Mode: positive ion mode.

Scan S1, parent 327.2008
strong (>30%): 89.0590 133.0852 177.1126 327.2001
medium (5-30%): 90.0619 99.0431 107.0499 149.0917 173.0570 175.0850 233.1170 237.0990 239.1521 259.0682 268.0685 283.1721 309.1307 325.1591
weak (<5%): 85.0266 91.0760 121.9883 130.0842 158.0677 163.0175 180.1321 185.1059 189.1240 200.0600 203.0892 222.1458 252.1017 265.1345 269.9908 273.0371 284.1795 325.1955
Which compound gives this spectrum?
heptaethylene glycol, OCCOCCOCCOCCOCCOCCOCCO; C14H30O8, [M+H]+. No standard was run. Likely class: Organooxygen compounds. Elutes at 2.0 min.
Peak formulas, by exact mass: 327.2001 C14H31O8+ (precursor); 177.1126 C8H17O4+; 133.0852 C6H13O3+; 99.0431 C5H7O2+; 91.0760 C4H11O2+; 89.0590 C4H9O2+
Ranked candidates for C14H30O8 [M+H]+: heptaethylene glycol, OCCOCCOCCOCCOCCOCCOCCO (100%); other (0%)

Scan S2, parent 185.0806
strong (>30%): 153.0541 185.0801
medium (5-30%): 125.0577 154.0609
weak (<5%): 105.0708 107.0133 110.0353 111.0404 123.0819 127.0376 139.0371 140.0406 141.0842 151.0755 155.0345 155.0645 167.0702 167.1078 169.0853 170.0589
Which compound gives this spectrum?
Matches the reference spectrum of 3,4,5-Trimethoxyphenol. Formula C9H12O4, ion [M+H]+, structure COc1cc(O)cc(OC)c1OC. Elutes at 1.8 min.
Peak formulas, by exact mass: 185.0801 C9H13O4+ (precursor); 155.0345 C7H7O4+; 153.0541 C8H9O3+

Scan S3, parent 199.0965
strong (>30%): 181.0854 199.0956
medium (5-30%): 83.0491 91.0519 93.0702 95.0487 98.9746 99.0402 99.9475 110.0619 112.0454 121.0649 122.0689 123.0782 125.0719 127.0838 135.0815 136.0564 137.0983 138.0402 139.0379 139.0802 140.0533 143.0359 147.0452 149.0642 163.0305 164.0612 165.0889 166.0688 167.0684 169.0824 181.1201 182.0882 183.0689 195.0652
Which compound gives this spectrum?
Composition C10H15O4+; not identified further. Elutes at 1.2 min.
Peak formulas, by exact mass: 199.0956 C10H15O4+ (precursor); 181.0854 C10H13O3+; 139.0379 C7H7O3+; 121.0649 C8H9O+; 95.0487 C6H7O+; 93.0702 C7H9+; 83.0491 C5H7O+
Ranked candidates for C10H14O4 [M+H]+: Annularin B, CCCc1oc(=O)cc(OC)c1CO (9%); Annularin A, CCC(O)c1oc(=O)cc(OC)c1C (7%); 8-methyl-1,7-dioxaspiro[5.5]undecane-2,5-dione, CC1CCCC2(OC(=O)CCC2=O)O1 (5%); other (79%)
